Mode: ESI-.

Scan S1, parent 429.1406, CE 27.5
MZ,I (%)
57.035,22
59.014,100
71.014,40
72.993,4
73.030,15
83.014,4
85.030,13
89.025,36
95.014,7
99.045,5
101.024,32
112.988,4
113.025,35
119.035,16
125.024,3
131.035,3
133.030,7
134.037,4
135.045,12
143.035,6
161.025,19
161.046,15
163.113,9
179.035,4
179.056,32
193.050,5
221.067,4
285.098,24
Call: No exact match. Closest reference: Rosarin, OCC1OC(OCC2OC(OCC=Cc3ccccc3)C(O)C(O)C2O)C(O)C1O ([M-H]- 427.1610), shifted by +1.9793 (+O -CH2). So [M-H]- of C19H26O11. The formula is firmer than the structure.

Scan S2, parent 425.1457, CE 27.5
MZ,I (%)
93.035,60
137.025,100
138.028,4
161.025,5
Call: C20H25O10-; most likely C20H26O10 as [M-H]-. No structure assigned.

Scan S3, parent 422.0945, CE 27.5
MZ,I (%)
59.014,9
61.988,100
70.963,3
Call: Not annotated.

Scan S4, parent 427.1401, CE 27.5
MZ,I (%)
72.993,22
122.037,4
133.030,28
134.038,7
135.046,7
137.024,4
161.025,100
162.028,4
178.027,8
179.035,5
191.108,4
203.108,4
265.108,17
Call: C23H23O8-; most likely C23H24O8 as [M-H]-. No structure assigned. Class: Cinnamic acids and derivatives.
Structure candidates for C23H24O8 [M-H]-, most likely first: CC(C)=CCc1c(CC(OC(=O)C=Cc2ccc(O)c(O)c2)C(=O)O)ccc(O)c1O (in silico) (0.08) | CC(C)=CCc1cc(CC(OC(=O)C=Cc2ccc(O)c(O)c2)C(=O)O)cc(O)c1O (in silico) (0.04) | something else (0.88)

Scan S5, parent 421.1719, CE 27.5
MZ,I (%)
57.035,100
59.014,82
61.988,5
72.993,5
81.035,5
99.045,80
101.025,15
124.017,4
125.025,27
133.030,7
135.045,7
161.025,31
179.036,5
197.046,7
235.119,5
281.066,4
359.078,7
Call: Ion formula C18H29O11-; adduct and structure open.

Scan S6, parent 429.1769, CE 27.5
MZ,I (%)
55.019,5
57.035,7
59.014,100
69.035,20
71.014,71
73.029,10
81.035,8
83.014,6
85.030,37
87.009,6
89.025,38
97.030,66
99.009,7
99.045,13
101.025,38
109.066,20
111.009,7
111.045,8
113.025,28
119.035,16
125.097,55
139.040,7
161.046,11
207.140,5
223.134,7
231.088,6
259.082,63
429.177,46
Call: C20H29O10-; most likely C20H30O10 as [M-H]-. No structure assigned.

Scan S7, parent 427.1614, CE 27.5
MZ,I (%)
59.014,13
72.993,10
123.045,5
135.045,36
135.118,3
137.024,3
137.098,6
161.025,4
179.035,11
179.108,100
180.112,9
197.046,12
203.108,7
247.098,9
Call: C20H27O10-; most likely C20H28O10 as [M-H]-. No structure assigned.

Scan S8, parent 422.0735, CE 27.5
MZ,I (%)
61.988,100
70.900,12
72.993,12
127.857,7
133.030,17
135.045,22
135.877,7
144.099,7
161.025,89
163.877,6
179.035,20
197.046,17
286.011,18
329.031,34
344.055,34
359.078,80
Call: Precursor ion composition C19H20NO6S2-; no structure assigned.

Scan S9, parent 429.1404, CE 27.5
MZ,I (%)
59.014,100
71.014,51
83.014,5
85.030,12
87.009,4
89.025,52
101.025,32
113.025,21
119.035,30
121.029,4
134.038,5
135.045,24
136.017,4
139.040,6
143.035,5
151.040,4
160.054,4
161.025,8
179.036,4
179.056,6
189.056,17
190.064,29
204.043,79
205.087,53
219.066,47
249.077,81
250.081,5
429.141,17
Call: C19H25O11-; most likely C19H26O11 as [M-H]-. No structure assigned.

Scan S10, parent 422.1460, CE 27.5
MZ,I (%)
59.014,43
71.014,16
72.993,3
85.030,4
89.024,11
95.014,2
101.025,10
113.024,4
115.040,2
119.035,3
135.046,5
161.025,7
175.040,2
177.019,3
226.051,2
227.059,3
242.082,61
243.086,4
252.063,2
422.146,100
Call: Level 3: related to the [M-H]- ion of 2-[(2r)-9-hydroxy-7-oxo-2,3-dihydro-7h-furo[3,2-g]chromen-2-yl]propan-2-yl |A-d-glucopyranoside, CC(C)(OC1OC(CO)C(O)C(O)C1O)C1Cc2cc3ccc(=O)oc3c(O)c2O1, with +HN -O (-0.9840 Da). Likely C20H25NO9, observed as [M-H]-. The link is tentative.

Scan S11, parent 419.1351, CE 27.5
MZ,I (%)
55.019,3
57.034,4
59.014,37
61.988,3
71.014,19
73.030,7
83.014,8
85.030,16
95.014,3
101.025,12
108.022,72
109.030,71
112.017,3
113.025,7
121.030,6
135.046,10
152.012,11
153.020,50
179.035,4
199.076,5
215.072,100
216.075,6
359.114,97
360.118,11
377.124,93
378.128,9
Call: Ion formula C21H23O9-; adduct and structure open.

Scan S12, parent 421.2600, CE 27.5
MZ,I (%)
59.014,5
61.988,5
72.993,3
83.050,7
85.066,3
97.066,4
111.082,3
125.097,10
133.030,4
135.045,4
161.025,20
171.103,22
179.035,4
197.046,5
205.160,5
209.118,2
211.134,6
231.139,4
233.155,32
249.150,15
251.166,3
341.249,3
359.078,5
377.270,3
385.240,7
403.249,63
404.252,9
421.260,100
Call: Ion formula C24H37O6-; adduct and structure open.

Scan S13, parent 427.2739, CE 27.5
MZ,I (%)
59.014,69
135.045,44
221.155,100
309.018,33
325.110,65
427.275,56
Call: No annotation.

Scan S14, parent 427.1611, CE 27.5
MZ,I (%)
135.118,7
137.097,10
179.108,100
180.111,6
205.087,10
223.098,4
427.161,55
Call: C20H27O10-; most likely C20H28O10 as [M-H]-. No structure assigned.

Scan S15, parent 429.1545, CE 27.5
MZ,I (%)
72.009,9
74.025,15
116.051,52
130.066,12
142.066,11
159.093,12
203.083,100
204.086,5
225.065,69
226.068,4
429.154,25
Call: Tryptophan, C11H12N2O2, [2M+Na-2H]-, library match (level 2). SMILES NC(Cc1c[nH]c2ccccc12)C(=O)O.

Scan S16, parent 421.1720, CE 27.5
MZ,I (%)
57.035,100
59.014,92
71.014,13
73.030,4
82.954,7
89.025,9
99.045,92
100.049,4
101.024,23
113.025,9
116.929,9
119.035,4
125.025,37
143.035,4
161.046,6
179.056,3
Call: Ion formula C18H29O11-; adduct and structure open.

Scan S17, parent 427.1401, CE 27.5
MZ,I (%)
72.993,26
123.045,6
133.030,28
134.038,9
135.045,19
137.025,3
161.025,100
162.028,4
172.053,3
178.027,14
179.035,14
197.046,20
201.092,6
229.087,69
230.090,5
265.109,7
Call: C23H23O8-; most likely C23H24O8 as [M-H]-. No structure assigned.
Structure candidates for C23H24O8 [M-H]-, most likely first: CC(C)=CCc1c(CC(OC(=O)C=Cc2ccc(O)c(O)c2)C(=O)O)ccc(O)c1O (in silico) (0.08) | CC(C)=CCc1cc(CC(OC(=O)C=Cc2ccc(O)c(O)c2)C(=O)O)cc(O)c1O (in silico) (0.04) | something else (0.88)

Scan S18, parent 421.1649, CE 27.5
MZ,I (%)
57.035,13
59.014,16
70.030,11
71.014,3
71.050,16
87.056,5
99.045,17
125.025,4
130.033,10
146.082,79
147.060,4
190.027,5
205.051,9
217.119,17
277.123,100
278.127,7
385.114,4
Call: C17H29N2O8S-; most likely C17H30N2O8S as [M-H]-. No structure assigned.
Structure candidates for C17H30N2O8S [M-H]-, most likely first: COC(=O)CC(SCCNC(=O)CCNC(=O)C(O)C(C)(C)CO)C(=O)OC (0.08) | CC(C)(CO)C(O)C(=O)NCCC(=O)NCCSC(=O)CC(O)CCC(=O)O (0.04) | something else (0.88)

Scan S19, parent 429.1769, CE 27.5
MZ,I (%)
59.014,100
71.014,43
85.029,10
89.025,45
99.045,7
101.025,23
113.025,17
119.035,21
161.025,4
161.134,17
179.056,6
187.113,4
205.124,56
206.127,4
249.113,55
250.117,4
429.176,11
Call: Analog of 12:4+3O fatty acyl hexoside (O=C(O)CC1CCC(=O)C1CC=CCCOC1OC(CO)C(O)C(O)C1O); mass difference +42.0106, +C2H2O. Likely C20H30O10, observed as [M-H]-. Likely change: an acetyl group added. The formula is firmer than the structure.

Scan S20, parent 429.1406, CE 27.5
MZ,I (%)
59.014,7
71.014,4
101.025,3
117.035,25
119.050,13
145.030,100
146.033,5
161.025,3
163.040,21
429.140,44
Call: C19H25O11-; most likely C19H26O11 as [M-H]-. No structure assigned.
Structure candidates for C19H26O11 [M-H]-, most likely first: O=C(C=Cc1ccc(O)cc1)OCC1OC(OCC(O)C(O)CO)C(O)C(O)C1O (in silico) (0.09) | O=C(C=Cc1ccc(O)cc1)OC1C(CO)OC(OCC(O)C(O)CO)C(O)C1O (in silico) (0.04) | something else (0.87)

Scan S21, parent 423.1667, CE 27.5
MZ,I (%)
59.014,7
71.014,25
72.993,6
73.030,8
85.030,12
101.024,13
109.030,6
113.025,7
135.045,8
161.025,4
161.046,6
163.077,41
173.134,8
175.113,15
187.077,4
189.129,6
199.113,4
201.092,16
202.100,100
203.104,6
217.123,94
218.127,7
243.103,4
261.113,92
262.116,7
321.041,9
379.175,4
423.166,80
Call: C21H27O9-; most likely C21H28O9 as [M-H]-. No structure assigned.

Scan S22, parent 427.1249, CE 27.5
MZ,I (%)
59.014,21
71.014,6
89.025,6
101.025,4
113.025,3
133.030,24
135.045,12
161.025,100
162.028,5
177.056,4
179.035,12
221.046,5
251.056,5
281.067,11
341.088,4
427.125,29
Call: C19H23O11-; most likely C19H24O11 as [M-H]-. No structure assigned.
